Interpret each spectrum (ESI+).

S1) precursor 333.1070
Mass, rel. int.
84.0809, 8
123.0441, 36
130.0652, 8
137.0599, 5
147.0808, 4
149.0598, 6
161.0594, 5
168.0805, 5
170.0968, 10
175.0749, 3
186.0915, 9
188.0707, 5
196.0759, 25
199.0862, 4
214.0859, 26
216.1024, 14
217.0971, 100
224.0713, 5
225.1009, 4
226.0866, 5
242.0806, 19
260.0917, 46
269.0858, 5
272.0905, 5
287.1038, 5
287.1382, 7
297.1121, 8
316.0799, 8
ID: C16H17N2O6+; most likely C16H16N2O6 as [M+H]+. No structure assigned. RT = 3.1 min.
Chance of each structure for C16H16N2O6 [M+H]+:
O=C(O)CCC1(C(=O)O)NC(C(=O)O)Cc2c1[nH]c1ccccc21 31%
not listed 69%
Annotated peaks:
84.0809 C5H10N+
123.0441 C7H7O2+
130.0652 C9H8N+
137.0599 C8H9O2+
147.0808 C10H11O+
149.0598 C9H9O2+
161.0594 C10H9O2+
168.0805 C12H10N+
170.0968 C12H12N+
186.0915 C12H12NO+
188.0707 C11H10NO2+
196.0759 C13H10NO+
199.0862 C12H11N2O+
214.0859 C13H12NO2+
216.1024 C13H14NO2+
217.0971 C12H13N2O2+
224.0713 C14H10NO2+
226.0866 C14H12NO2+
242.0806 C14H12NO3+ loss of C2H5NO3
260.0917 C14H14NO4+ loss of C2H3NO2

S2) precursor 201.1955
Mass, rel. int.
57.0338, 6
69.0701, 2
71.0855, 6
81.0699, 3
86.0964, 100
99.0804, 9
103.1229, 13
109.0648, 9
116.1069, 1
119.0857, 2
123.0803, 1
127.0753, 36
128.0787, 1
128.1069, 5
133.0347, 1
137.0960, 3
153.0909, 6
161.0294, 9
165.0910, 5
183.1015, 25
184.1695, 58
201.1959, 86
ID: C11H25N2O+; most likely C11H24N2O as [M+H]+. No structure assigned. Likely class: Carboximidic acids and derivatives. RT = 3.2 min.
Chance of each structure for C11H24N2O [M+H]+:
N-(5-aminopentyl)hexanamide, CCCCCC(=O)NCCCCCN (in silico) 6%
N-(5-aminopentyl)-3-methylpentanamide, CCC(C)CC(=O)NCCCCCN 4%
not listed 90%
Annotated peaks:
57.0338 C3H5O+
71.0855 C5H11+
86.0964 C5H12N+
99.0804 C6H11O+
103.1229 C5H15N2+ loss of C6H10O
109.0648 C7H9O+ loss of C4H16N2
128.1069 C7H14NO+ loss of C4H11N
184.1695 C11H22NO+ loss of NH3
201.1959 C11H25N2O+ (precursor)

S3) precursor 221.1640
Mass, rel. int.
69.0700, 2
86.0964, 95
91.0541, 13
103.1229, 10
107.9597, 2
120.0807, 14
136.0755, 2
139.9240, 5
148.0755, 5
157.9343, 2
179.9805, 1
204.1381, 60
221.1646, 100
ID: C13H21N2O+; most likely C13H20N2O as [M+H]+. No structure assigned. Likely class: Benzene and substituted derivatives. RT = 2.9 min.
Chance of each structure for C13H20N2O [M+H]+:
N-(5-aminopentyl)-2-phenylacetamide, NCCCCCNC(=O)Cc1ccccc1 (in silico) 23%
not listed 77%
Annotated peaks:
86.0964 C5H12N+
91.0541 C7H7+
103.1229 C5H15N2+
120.0807 C8H10N+
148.0755 C9H10NO+ loss of C4H11N
204.1381 C13H18NO+ loss of NH3
221.1646 C13H21N2O+ (precursor)

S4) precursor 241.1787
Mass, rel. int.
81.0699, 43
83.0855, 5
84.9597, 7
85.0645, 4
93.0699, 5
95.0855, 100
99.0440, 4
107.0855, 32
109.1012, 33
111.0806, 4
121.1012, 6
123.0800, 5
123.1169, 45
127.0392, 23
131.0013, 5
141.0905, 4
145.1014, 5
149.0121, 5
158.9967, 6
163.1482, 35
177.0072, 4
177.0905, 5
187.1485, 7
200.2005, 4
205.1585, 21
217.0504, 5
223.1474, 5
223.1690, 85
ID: Composition C14H25O3+; not identified further. RT = 3.3 min.
Annotated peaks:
81.0699 C6H9+
83.0855 C6H11+
93.0699 C7H9+
95.0855 C7H11+
99.0440 C5H7O2+
107.0855 C8H11+
109.1012 C8H13+
111.0806 C7H11O+
121.1012 C9H13+
123.0800 C8H11O+
123.1169 C9H15+
127.0392 C6H7O3+
145.1014 C11H13+ loss of C3H12O3
163.1482 C12H19+ loss of C2H6O3
187.1485 C14H19+ loss of 3 H2O
205.1585 C14H21O+ loss of 2 H2O
223.1690 C14H23O2+ loss of H2O

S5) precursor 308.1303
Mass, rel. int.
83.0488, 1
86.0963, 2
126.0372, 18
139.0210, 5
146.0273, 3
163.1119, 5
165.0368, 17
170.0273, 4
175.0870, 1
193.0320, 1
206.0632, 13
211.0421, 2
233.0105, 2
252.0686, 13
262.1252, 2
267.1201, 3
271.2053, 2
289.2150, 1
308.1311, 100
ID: Level 4: C16H21NO3S | [M+H]+. RT = 3.0 min.
Annotated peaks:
86.0963 C5H12N+
126.0372 C6H8NS+
139.0210 C7H7OS+
146.0273 C5H8NO2S+
163.1119 C11H15O+
165.0368 C9H9OS+
170.0273 C7H8NO2S+
206.0632 C11H12NOS+
211.0421 C10H11O3S+ loss of C6H11N
252.0686 C12H14NO3S+ loss of C4H8
262.1252 C15H20NOS+ loss of CH2O2
308.1311 C16H22NO3S+ (precursor)

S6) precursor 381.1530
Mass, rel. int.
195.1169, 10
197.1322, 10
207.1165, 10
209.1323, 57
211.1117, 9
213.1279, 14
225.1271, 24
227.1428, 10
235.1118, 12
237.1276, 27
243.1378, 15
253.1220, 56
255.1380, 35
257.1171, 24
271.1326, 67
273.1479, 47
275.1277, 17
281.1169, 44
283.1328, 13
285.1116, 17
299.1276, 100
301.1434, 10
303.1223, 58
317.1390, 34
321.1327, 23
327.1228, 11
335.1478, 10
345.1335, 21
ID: C19H25O8+; most likely C19H24O8 as [M+H]+. No structure assigned. RT = 3.2 min.
Annotated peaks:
195.1169 C15H15+
197.1322 C15H17+
207.1165 C16H15+
209.1323 C16H17+
211.1117 C15H15O+
213.1279 C15H17O+
225.1271 C16H17O+
227.1428 C16H19O+
235.1118 C17H15O+
237.1276 C17H17O+
243.1378 C16H19O2+
253.1220 C17H17O2+
255.1380 C17H19O2+
257.1171 C16H17O3+
271.1326 C17H19O3+
273.1479 C17H21O3+
275.1277 C16H19O4+
281.1169 C18H17O3+
283.1328 C18H19O3+ loss of CH6O5
285.1116 C17H17O4+ loss of C2H8O4
299.1276 C18H19O4+ loss of CH6O4
301.1434 C18H21O4+ loss of CH4O4
303.1223 C17H19O5+ loss of C2H6O3
317.1390 C18H21O5+ loss of CH2O2 + H2O
321.1327 C17H21O6+ loss of C2H4O2
327.1228 C19H19O5+ loss of 3 H2O
335.1478 C18H23O6+ loss of CH2O2
345.1335 C19H21O6+ loss of 2 H2O

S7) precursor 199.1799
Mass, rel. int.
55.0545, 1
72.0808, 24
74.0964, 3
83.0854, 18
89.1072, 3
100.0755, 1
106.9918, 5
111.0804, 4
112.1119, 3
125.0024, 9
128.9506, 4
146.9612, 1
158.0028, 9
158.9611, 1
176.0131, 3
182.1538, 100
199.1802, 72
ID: Composition C11H23N2O+; not identified further. RT = 3.0 min.
Annotated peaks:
72.0808 C4H10N+
83.0854 C6H11+
111.0804 C7H11O+ loss of C4H12N2
182.1538 C11H20NO+ loss of NH3
199.1802 C11H23N2O+ (precursor)

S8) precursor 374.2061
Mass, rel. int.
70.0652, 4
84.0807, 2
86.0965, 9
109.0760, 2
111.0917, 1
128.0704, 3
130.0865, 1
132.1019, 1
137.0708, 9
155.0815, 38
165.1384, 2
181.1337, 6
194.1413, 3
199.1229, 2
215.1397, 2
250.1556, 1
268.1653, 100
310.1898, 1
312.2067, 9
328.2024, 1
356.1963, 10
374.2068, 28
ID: Tentative composition C20H28N3O4+. Another ion of the same compound would help confirm this. RT = 3.3 min.
Annotated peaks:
86.0965 C5H12N+
137.0708 C7H9N2O+
155.0815 C7H11N2O2+
181.1337 C10H17N2O+
268.1653 C13H22N3O3+
312.2067 C19H26N3O+ loss of CH2O3
356.1963 C20H26N3O3+ loss of H2O
374.2068 C20H28N3O4+ (precursor)

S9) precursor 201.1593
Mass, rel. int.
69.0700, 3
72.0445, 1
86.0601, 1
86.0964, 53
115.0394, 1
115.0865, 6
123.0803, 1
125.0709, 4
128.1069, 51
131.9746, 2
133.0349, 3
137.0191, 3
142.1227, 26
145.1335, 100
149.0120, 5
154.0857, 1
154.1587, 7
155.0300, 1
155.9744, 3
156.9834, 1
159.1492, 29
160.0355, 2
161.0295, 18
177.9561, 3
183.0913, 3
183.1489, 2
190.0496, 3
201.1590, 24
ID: Level 3: C10H20N2O2 | [M+H]+ | CCC(=O)NCCCCCNC(C)=O or isomer. RT = 2.8 min.
Annotated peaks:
69.0700 C5H9+
72.0445 C3H6NO+
86.0601 C4H8NO+
86.0964 C5H12N+
128.1069 C7H14NO+ loss of C3H7NO
142.1227 C8H16NO+ loss of C2H5NO
145.1335 C7H17N2O+ loss of C3H4O
159.1492 C8H19N2O+ loss of C2H2O
183.1489 C10H19N2O+ loss of H2O
201.1590 C10H21N2O2+ (precursor)

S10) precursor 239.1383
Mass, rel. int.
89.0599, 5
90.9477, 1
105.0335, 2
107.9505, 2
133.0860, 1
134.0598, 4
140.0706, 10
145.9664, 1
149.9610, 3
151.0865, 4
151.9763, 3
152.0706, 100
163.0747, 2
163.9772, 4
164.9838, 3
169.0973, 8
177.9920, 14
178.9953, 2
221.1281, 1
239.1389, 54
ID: C12H19N2O3+; most likely C12H18N2O3 as [M+H]+. No structure assigned. Likely class: Pyridines and derivatives. RT = 2.9 min.
Chance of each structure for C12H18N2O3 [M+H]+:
CCCC(=O)NCc1c(CO)cnc(C)c1O (in silico) 7%
Cc1ncc(CO)c(CNC(=O)C(C)C)c1O 5%
not listed 88%
Annotated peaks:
134.0598 C8H8NO+
140.0706 C7H10NO2+ loss of C5H9NO
152.0706 C8H10NO2+ loss of C4H9NO
169.0973 C8H13N2O2+ loss of C4H6O
239.1389 C12H19N2O3+ (precursor)

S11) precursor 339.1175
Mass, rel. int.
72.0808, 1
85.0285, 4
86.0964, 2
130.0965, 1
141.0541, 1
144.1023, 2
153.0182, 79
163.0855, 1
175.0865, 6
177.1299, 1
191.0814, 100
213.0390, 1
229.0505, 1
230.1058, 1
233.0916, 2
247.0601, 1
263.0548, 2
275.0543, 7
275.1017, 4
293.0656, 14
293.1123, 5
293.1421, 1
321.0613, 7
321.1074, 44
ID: C15H19N2O7+; most likely C15H18N2O7 as [M+H]+. No structure assigned. RT = 3.2 min.
Chance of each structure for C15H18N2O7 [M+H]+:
Cc1cc2[nH]c(=O)c(=O)n(C(O)C(O)C(O)C(O)C=O)c2cc1C (in silico) 11%
not listed 89%
Annotated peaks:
85.0285 C4H5O2+
153.0182 C7H5O4+
175.0865 C10H11N2O+
191.0814 C10H11N2O2+
275.0543 C14H11O6+ loss of CH8N2O
293.0656 C14H13O7+ loss of CH6N2
293.1123 C14H17N2O5+ loss of CH2O2
321.1074 C15H17N2O6+ loss of H2O

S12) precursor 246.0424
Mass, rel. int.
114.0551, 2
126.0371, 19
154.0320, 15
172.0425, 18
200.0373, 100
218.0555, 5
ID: C9H12NO5S+; most likely C9H11NO5S as [M+H]+. No structure assigned. Likely class: Carboxylic acids and derivatives. RT = 2.8 min.
Annotated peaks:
126.0371 C6H8NS+
154.0320 C7H8NOS+ loss of C2H4O4
172.0425 C7H10NO2S+ loss of C2H2O3
200.0373 C8H10NO3S+ loss of CH2O2

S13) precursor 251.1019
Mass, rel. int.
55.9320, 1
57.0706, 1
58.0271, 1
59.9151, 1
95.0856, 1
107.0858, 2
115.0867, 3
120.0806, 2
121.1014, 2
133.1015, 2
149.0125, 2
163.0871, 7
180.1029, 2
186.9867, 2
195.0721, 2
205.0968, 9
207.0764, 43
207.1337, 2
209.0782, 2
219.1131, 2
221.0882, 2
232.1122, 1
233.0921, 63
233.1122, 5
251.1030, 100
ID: Composition C12H15N2O4+; not identified further. RT = 3.2 min.
Annotated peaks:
115.0867 C5H11N2O+
163.0871 C9H11N2O+ loss of C3H4O3
205.0968 C11H13N2O2+ loss of CH2O2
207.0764 C10H11N2O3+ loss of C2H4O
233.0921 C12H13N2O3+ loss of H2O
251.1030 C12H15N2O4+ (precursor)

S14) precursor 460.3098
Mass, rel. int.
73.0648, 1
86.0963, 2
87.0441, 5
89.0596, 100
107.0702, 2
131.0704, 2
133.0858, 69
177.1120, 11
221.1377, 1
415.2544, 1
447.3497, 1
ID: C20H46NO10+; most likely C20H42O10 as [M+NH4]+. No structure assigned. Likely class: Organooxygen compounds. RT = 3.1 min.
Chance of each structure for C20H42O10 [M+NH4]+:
OCCOCCOCCOCCOCCCCOCCOCCOCCOCCO 48%
PEG-10EO, CCOCCOCCOCCOCCOCCOCCOCCOCCOCCO 8%
not listed 44%
Annotated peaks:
87.0441 C4H7O2+
89.0596 C4H9O2+
133.0858 C6H13O3+
177.1120 C8H17O4+

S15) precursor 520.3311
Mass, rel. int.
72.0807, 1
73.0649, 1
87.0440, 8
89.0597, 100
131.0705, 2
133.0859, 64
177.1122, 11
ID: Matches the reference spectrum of undecaethylene glycol. Formula C22H46O12, ion [M+NH4]+, structure OCCOCCOCCOCCOCCOCCOCCOCCOCCOCCOCCO. Compound class: Organic oxygen compounds > Organooxygen compounds. RT = 3.3 min.
Annotated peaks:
73.0649 C4H9O+
87.0440 C4H7O2+
89.0597 C4H9O2+ (piece *CCOCCO)
131.0705 C6H11O3+
133.0859 C6H13O3+ (piece *CCOCCOCCO)
177.1122 C8H17O4+ (piece *CCOCCOCCOCCO)

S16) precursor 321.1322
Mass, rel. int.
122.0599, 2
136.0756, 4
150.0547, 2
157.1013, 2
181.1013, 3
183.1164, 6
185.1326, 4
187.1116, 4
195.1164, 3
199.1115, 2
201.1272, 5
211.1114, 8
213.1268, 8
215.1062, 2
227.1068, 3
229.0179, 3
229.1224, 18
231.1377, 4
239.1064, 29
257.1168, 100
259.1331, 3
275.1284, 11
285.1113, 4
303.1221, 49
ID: Composition C17H21O6+; not identified further. RT = 3.2 min.
Annotated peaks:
183.1164 C14H15+
201.1272 C14H17O+
211.1114 C15H15O+
213.1268 C15H17O+
229.1224 C15H17O2+ loss of C2H4O4
231.1377 C15H19O2+ loss of C2H2O4
239.1064 C16H15O2+ loss of CH6O4
257.1168 C16H17O3+ loss of CH2O2 + H2O
275.1284 C16H19O4+ loss of CH2O2
303.1221 C17H19O5+ loss of H2O

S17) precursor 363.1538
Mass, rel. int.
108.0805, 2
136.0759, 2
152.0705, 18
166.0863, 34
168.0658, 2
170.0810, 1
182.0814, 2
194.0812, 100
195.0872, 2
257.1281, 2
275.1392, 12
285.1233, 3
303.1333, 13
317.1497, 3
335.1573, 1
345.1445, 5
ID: Tentative composition C18H23N2O6+. RT = 3.3 min.
Annotated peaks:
152.0705 C8H10NO2+
166.0863 C9H12NO2+
194.0812 C10H12NO3+
275.1392 C15H19N2O3+ loss of C3H4O3
303.1333 C16H19N2O4+ loss of C2H4O2
345.1445 C18H21N2O5+ loss of H2O

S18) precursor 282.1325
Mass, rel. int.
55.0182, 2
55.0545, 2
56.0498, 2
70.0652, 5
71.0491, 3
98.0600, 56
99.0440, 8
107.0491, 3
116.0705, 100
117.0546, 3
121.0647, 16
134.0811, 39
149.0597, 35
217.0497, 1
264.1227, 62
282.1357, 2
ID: C14H20NO5+; most likely C14H19NO5 as [M+H]+. No structure assigned. RT = 2.9 min.
Chance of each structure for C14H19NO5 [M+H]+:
CC(O)(CNC(=O)CCc1ccccc1O)CC(=O)O 17%
O=C(O)CCC(O)CNC(=O)CCc1ccccc1O (in silico) 7%
not listed 76%
Annotated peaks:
70.0652 C4H8N+
98.0600 C5H8NO+
99.0440 C5H7O2+
116.0705 C5H10NO2+
121.0647 C8H9O+
134.0811 C5H12NO3+
149.0597 C9H9O2+
264.1227 C14H18NO4+ loss of H2O
282.1357 C14H20NO5+ (precursor)

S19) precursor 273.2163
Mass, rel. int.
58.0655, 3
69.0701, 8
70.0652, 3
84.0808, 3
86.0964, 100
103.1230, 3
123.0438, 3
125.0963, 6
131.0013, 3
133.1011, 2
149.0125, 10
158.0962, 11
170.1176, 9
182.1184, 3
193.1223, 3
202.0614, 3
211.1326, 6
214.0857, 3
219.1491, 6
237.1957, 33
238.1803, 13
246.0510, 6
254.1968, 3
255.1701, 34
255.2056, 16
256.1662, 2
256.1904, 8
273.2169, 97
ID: C14H29N2O3+; most likely C14H28N2O3 as [M+H]+. No structure assigned. Likely class: Fatty Acyls. RT = 3.0 min.
Chance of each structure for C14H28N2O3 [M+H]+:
NCCCCCNC(=O)CCCCCCCC(=O)O (in silico) 20%
not listed 80%
Annotated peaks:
69.0701 C5H9+
86.0964 C5H12N+
125.0963 C8H13O+
170.1176 C9H16NO2+
237.1957 C14H25N2O+ loss of 2 H2O
238.1803 C14H24NO2+ loss of H2O + NH3
256.1904 C14H26NO3+ loss of NH3
273.2169 C14H29N2O3+ (precursor)

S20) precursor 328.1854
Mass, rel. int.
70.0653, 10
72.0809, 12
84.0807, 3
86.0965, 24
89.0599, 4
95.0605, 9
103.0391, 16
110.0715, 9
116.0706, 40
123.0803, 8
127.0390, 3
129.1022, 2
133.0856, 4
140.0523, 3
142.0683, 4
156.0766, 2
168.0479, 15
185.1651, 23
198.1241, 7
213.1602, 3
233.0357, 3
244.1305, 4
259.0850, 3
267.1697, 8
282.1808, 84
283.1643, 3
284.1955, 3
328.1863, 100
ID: Composition C15H26N3O5+; not identified further. RT = 2.8 min.
Annotated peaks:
70.0653 C4H8N+
72.0809 C4H10N+
86.0965 C5H12N+
89.0599 C4H9O2+
95.0605 C5H7N2+
103.0391 C4H7O3+
110.0715 C5H8N3+
116.0706 C5H10NO2+
123.0803 C8H11O+
133.0856 C6H13O3+
185.1651 C10H21N2O+
198.1241 C9H16N3O2+
267.1697 C14H23N2O3+ loss of CH3NO2
282.1808 C14H24N3O3+ loss of CH2O2
328.1863 C15H26N3O5+ (precursor)

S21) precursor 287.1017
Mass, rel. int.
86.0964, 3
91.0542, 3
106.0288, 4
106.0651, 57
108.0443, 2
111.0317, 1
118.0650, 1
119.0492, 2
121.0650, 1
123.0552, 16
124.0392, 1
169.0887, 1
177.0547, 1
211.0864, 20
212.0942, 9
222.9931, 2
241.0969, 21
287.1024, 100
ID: C15H15N2O4+; most likely C15H14N2O4 as [M+H]+. No structure assigned. RT = 3.0 min.
Chance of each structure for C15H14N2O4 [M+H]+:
O=C(NC(c1ccccc1)C(O)C(=O)O)c1cccnc1 (in silico) 21%
not listed 79%
Annotated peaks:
91.0542 C7H7+
106.0288 C6H4NO+
106.0651 C7H8N+
108.0443 C6H6NO+
123.0552 C6H7N2O+
211.0864 C13H11N2O+ loss of C2H4O3
212.0942 C13H12N2O+•
241.0969 C14H13N2O2+ loss of CH2O2
287.1024 C15H15N2O4+ (precursor)

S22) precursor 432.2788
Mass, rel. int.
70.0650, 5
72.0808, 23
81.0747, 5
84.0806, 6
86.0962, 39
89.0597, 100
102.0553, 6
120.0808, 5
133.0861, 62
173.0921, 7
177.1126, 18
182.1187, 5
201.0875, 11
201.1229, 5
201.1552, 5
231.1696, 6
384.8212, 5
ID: Composition C18H42NO10+; not identified further. Likely class: Organooxygen compounds. RT = 3.0 min.
Annotated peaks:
89.0597 C4H9O2+
133.0861 C6H13O3+
177.1126 C8H17O4+

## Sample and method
Organism: Mandrillus sphinx
Acquired on: Q Exactive
Sample metadata: extract: 50% methanol; method: LC-MS/MS, Q Exactive, DDA; material: feces
Study: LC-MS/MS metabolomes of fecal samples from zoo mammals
